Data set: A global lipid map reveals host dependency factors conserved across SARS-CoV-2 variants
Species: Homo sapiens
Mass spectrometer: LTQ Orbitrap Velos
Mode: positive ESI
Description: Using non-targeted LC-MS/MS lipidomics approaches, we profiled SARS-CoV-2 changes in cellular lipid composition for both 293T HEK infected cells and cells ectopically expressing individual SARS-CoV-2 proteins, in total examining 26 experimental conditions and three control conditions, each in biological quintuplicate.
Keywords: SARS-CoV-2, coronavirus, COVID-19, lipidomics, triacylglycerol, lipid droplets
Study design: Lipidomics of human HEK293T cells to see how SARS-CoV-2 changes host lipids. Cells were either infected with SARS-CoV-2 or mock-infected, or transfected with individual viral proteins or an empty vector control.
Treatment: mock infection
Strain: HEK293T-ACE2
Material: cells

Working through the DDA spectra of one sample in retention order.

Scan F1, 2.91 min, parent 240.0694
strong (>30%): 152.017 [C7H6NOS+] 178.033 [C9H8NOS+]
medium (5-30%): 240.069 [C11H14NO3S+ (precursor)]
weak (<5%): 170.093
Annotation: Formula only (level 4): C11H13NO3S, [M+H]+.

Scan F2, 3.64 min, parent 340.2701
strong (>30%): 133.086 [C6H13O3+] 239.150 [C10H23O6+] 323.245
medium (5-30%): 101.031 113.860 129.127 [C8H17O+] 140.139 148.905 153.915 173.155 [C10H21O2+] 177.113 [C8H17O4+] 217.180 306.218 317.921 319.111
Annotation: Ion C16H38NO6+, likely [M+NH4]+ of C16H34O6; structure open. Likely class: Organooxygen compounds. Estimated probability 0.96.
Possible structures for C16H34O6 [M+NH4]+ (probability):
  2-[2-[2-[2-(2-hexoxyethoxy)ethoxy]ethoxy]ethoxy]ethanol, CCCCCCOCCOCCOCCOCCOCCO 0.35
  CCC(C)CCOCCOCCOCCOCCOCCO 0.25
  CC(C)CCCOCCOCCOCCOCCOCCO 0.09
  other 0.31

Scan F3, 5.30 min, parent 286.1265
strong (>30%): 105.070 [C8H9+] 182.064 [C9H12NOS+] 286.127 [C17H20NOS+ (precursor)]
medium (5-30%): 208.080 [C11H14NOS+]
Annotation: Ion C17H20NOS+, likely [M+H]+ of C17H19NOS; structure open. Likely class: Benzene and substituted derivatives. Estimated probability 0.94.

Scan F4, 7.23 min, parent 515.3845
strong (>30%): 104.107 [C5H14NO+] 184.074 [C9H12O4+•] 515.386 [C31H51N2O4+ (precursor)]
medium (5-30%): 497.374 [C31H49N2O3+]
weak (<5%): 258.111 332.318
Annotation: Formula only (level 4): C31H50N2O4, [M+H]+.

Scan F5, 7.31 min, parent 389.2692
strong (>30%): 173.133 [C13H17+] 255.212 [C19H27+]
medium (5-30%): 109.101 [C8H13+] 133.102 [C10H13+] 159.117 [C12H15+] 185.133 [C14H17+] 213.165 [C16H21+]
weak (<5%): 147.117
Annotation: Ion formula C24H37O4+; adduct and structure open. Likely class: Prenol lipids. Estimated probability 1.00.

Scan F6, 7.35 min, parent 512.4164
strong (>30%): 133.086 [C6H13O3+]
medium (5-30%): 117.091 [C6H13O2+] 177.112 [C8H17O4+] 257.248 [C16H33O2+] 327.202 [C14H31O8+]
weak (<5%): 97.101 [C7H13+] 99.117 111.117 113.133 169.195 [C12H25+] 213.222 221.138 283.176 495.388
Annotation: Ion C26H58NO8+, likely [M+NH4]+ of C26H54O8; structure open. Likely class: Organooxygen compounds. Estimated probability 0.92.
Possible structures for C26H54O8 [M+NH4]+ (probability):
  Dodecylheptaglycol, CCCCCCCCCCCCOCCOCCOCCOCCOCCOCCOCCO 0.38
  CCCCCCCCCCC(C)OCCOCCOCCOCCOCCOCCOCCO (in silico) 0.04
  CCCCCCCC(CCCC)OCCOCCOCCOCCOCCOCCOCCO 0.04
  other 0.54

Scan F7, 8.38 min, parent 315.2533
strong (>30%): 139.112 [C9H15O+] 185.118 [C10H17O3+] 203.129 [C10H19O4+]
medium (5-30%): 121.101 [C9H13+] 149.096 [C10H13O+] 157.123 [C9H17O2+ (*CCCCC(=O)OCCCC)] 167.107 [C10H15O2+] 241.181 259.191 [C14H27O4+ (*OC(=O)CCCCCCCCC(=O)OCCCC)]
weak (<5%): 111.117 [C8H15+]
Annotation: Neutral formula C18H34O4 ([M+H]+); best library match Dibutyl sebacate, SMILES C(CCCCC(=O)OCCCC)CCCC(=O)OCCCC. Class: Lipids and lipid-like molecules > Fatty Acyls.

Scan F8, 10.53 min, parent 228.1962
strong (>30%): 95.086 [C7H11+] 109.101 [C8H13+] 175.149 [C13H19+] 193.159 [C13H21O+] 210.186 [C13H24NO+] 211.170 [C13H23O2+] 228.196 [C13H26NO2+ (precursor)]
medium (5-30%): 97.101 [C7H13+] 111.081 [C7H11O+] 111.117 [C8H15+] 119.086 [C9H11+] 123.117 [C9H15+] 133.101 [C10H13+] 135.117 [C10H15+] 137.096 147.117 [C11H15+] 149.133 [C11H17+] 151.149 [C11H19+]
Annotation: Ion formula C13H26NO2+; adduct and structure open. Likely class: Fatty Acyls. Estimated probability 1.00.

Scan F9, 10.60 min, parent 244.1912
strong (>30%): 163.149 [C12H19+] 181.159 [C12H21O+]
medium (5-30%): 95.086 [C7H11+] 97.101 [C7H13+] 107.086 [C8H11+] 111.081 [C7H11O+] 111.117 [C8H15+] 121.101 [C9H13+] 125.096 [C8H13O+] 198.186 [C12H24NO+] 227.165 [C13H23O3+] 244.190 [C13H26NO3+ (precursor)]
weak (<5%): 93.070 97.065 [C6H9O+] 109.101 123.117 139.112 199.169
Annotation: Ion formula C13H26NO3+; adduct and structure open. Estimated probability 1.00.

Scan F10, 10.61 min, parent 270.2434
strong (>30%): 95.086 [C7H11+] 109.102 [C8H13+] 175.149 [C13H19+] 193.159 [C13H21O+] 211.170 [C13H23O2+] 228.196 [C13H26NO2+]
medium (5-30%): 97.102 [C7H13+] 117.998 119.086 [C9H11+] 123.116 [C9H15+] 125.888 130.983 137.096 [C9H13O+] 170.865 183.175 [C12H23O+] 209.209 229.181 252.824
Annotation: Ion formula C16H32NO2+; adduct and structure open. Estimated probability 0.99.

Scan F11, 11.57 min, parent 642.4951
strong (>30%): 213.149 [C12H21O3+] 231.160 [C12H23O4+] 295.228 [C18H31O3+] 313.238 [C18H33O4+]
medium (5-30%): 149.133 [C11H17+] 167.144 [C11H19O+] 195.139 211.883 277.217 [C18H29O2+] 456.127 507.368
weak (<5%): 129.123 149.930 158.964 178.224 236.958 326.940 345.011
Annotation: Ion C36H68NO8+, likely [M+NH4]+ of C36H64O8; structure open. Estimated probability 0.92.

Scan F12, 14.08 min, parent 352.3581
strong (>30%): 352.358 [C23H46NO+ (precursor)]
medium (5-30%): 270.280 [C17H36NO+]
weak (<5%): 112.066 171.121 173.117
Annotation: Ion formula C23H46NO+; adduct and structure open. Estimated probability 0.96.

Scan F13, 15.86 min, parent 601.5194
strong (>30%): 95.086 [C7H11+] 109.102 [C8H13+] 601.521 [C39H69O4+ (precursor)]
medium (5-30%): 93.070 [C7H9+] 97.101 [C7H13+] 107.086 [C8H11+] 111.117 [C8H15+] 121.102 [C9H13+] 123.117 [C9H15+] 133.102 [C10H13+] 135.117 [C10H15+] 137.133 [C10H17+] 149.133 [C11H17+] 161.133 [C12H17+] 163.149 [C12H19+] 247.243 [C18H31+] 263.238 [C18H31O+] 265.254 [C18H33O+]
Annotation: Ion C39H69O4+, likely [M+H-H2O]+ of C39H70O5; structure open. Likely class: Glycerolipids. Estimated probability 0.92.

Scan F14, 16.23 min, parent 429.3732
strong (>30%): 165.092 [C10H13O2+] 429.374 [C29H49O2+ (precursor)]
medium (5-30%): 149.097 [C10H13O+] 163.112 [C11H15O+] 175.112 [C12H15O+] 177.092 [C11H13O2+] 191.107 [C12H15O2+] 205.123 [C13H17O2+] 219.139 [C14H19O2+] 233.154 [C15H21O2+] 303.233 [C20H31O2+] 401.342 [C27H45O2+]
weak (<5%): 201.128 247.170 [C16H23O2+] 261.186 275.201 [C18H27O2+] 289.217 [C19H29O2+] 411.363 [C29H47O+]
Annotation: Ion formula C29H49O2+; adduct and structure open. Likely class: Prenol lipids. Estimated probability 0.99.

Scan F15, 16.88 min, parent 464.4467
strong (>30%): 222.222 [C15H28N+]
medium (5-30%): 210.222 [C14H28N+] 240.233 [C15H30NO+] 464.447 [C30H58NO2+ (precursor)]
Annotation: Ion formula C30H58NO2+; adduct and structure open. Likely class: Sphingolipids. Estimated probability 1.00.

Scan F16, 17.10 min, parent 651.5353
strong (>30%): 91.054 [C7H7+] 95.086 [C7H11+] 131.086 [C10H11+] 651.536 [C43H71O4+ (precursor)]
medium (5-30%): 93.070 [C7H9+] 97.101 [C7H13+] 105.070 [C8H9+] 107.086 [C8H11+] 109.101 [C8H13+] 117.070 [C9H9+] 119.086 [C9H11+] 121.101 [C9H13+] 123.117 [C9H15+] 133.102 [C10H13+] 143.086 [C11H11+] 145.102 [C11H13+] 159.117 [C12H15+] 341.306 [C21H41O3+]
Annotation: Ion formula C43H71O4+; adduct and structure open. Likely class: Glycerolipids. Estimated probability 0.97.

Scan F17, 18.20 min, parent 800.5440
strong (>30%): 341.306 [C21H41O3+] 627.534 [C41H71O4+]
medium (5-30%): 91.055 [C7H7+] 95.085 [C7H11+] 97.102 [C7H13+] 107.086 [C8H11+] 109.102 [C8H13+] 119.086 [C9H11+] 121.102 [C9H13+] 133.102 [C10H13+] 147.118 [C11H15+] 155.011 [C3H8O5P+] 169.027 [C4H10O5P+] 184.074 [C5H15NO4P+] 203.180 [C15H23+] 267.270 269.228 [C20H29+] 287.239
Annotation: Ion C43H79NO10P+, likely [M+H]+ of C43H78NO10P; structure open. Likely class: Glycerophospholipids. Estimated probability 0.92.

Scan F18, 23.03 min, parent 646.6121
strong (>30%): 264.269 [C18H34N+]
medium (5-30%): 95.086 [C7H11+] 109.102 [C8H13+] 131.086 [C10H11+] 135.117 [C10H15+] 215.858 220.862 247.301 252.270 [C17H34N+] 280.092 282.279 [C18H36NO+] 290.255 352.061 363.215 506.764 628.608
Annotation: Fragments are those of a ceramide. Mass fits Cer 18:1;O2/24:2, C42H79NO3, as [M+H]+.

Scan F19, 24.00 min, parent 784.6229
strong (>30%): 184.074 [C5H15NO4P+] 643.604 [C43H79O3+]
medium (5-30%): 95.086 [C7H11+] 99.117 [C7H15+] 113.133 [C8H17+] 134.038 360.327 [C24H42NO+] 391.323 [C25H43O3+] 392.326 393.327 430.162 612.723
weak (<5%): 111.117 [C8H15+] 135.117 [C10H15+] 430.294 [C19H45NO7P+] 674.681 739.813 747.591
Annotation: Ion formula C45H87NO7P+; adduct and structure open. Likely class: Glycerophospholipids. Estimated probability 0.95.

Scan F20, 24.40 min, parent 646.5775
strong (>30%): 262.253 [C18H32N+]
medium (5-30%): 250.254 [C17H32N+] 264.270 [C18H34N+] 280.264 [C18H34NO+]
weak (<5%): 252.269 [C17H34N+] 628.598
Annotation: Lipid Cer 41:4;O3 (C41H75NO4, [M+H]+); chains and positions are not fixed. Estimated probability 0.91.

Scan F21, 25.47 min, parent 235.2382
strong (>30%): 118.123 [C6H16NO+]
medium (5-30%): 132.139 [C7H18NO+]
Annotation: Ion formula C12H31N2O2+; adduct and structure open. Estimated probability 0.97.

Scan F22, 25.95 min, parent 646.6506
strong (>30%): 264.269 [C18H34N+]
medium (5-30%): 252.269 [C17H34N+] 278.285 [C19H36N+] 282.280 [C18H36NO+] 296.295 [C19H38NO+]
weak (<5%): 250.253 266.285
Annotation: Ion formula C43H84NO2+; adduct and structure open. Likely class: Sphingolipids. Estimated probability 0.99.

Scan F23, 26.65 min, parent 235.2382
strong (>30%): 118.123 [C6H16NO+]
medium (5-30%): 132.138 [C7H18NO+]
Annotation: Ion formula C12H31N2O2+; adduct and structure open. Estimated probability 0.97.

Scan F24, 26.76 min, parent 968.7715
strong (>30%): 91.054 [C7H7+] 95.086 [C7H11+] 623.505 [C41H67O4+]
medium (5-30%): 93.070 [C7H9+] 105.070 [C8H9+] 107.086 [C8H11+] 109.101 [C8H13+] 117.070 [C9H9+] 119.086 [C9H11+] 121.102 [C9H13+] 129.070 [C10H9+] 131.086 [C10H11+] 133.101 [C10H13+] 145.101 [C11H13+] 159.117 [C12H15+] 173.134 [C13H17+] 313.275 [C19H37O3+] 695.503 [C47H67O4+]
Annotation: Lipid: TG 60:12 (C63H98O6, [M+NH4]+). Only the total of carbons and double bonds is known.

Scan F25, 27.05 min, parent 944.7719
strong (>30%): 599.485 [C42H63O2+] 623.546 [C45H69N+•] 927.801
medium (5-30%): 313.264 671.543 [C46H71O3+]
weak (<5%): 267.296 293.156 597.493 621.563
Annotation: Ion formula C61H102NO6+; adduct and structure open. Likely class: Glycerolipids. Estimated probability 0.91.

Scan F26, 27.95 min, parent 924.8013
strong (>30%): 577.520 [C37H69O4+] 907.723
medium (5-30%): 313.207 551.483 [C38H63O2+] 579.571 [C38H75O3+] 605.558 623.516 625.542 [C38H73O6+] 651.540
Annotation: Ion C59H106NO6+, likely [M+NH4]+ of C59H102O6; structure open. Likely class: Glycerolipids. Estimated probability 1.00.

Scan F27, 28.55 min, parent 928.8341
strong (>30%): 95.086 [C7H11+] 109.101 [C8H13+] 121.101 [C9H13+] 577.520 [C37H69O4+] 605.552 [C39H73O4+] 627.536 [C41H71O4+] 629.552 [C41H73O4+] 655.568 [C43H75O4+]
medium (5-30%): 93.070 [C7H9+] 97.101 [C7H13+] 107.086 [C8H11+] 111.117 [C8H15+] 123.117 [C9H15+] 135.117 [C10H15+] 163.149 [C12H19+] 265.254 [C18H33O+] 289.253 [C20H33O+] 317.285 [C22H37O+]
Annotation: [M+NH4]+ of TG 56:4, C59H106O6 (rule-based lipid annotation).
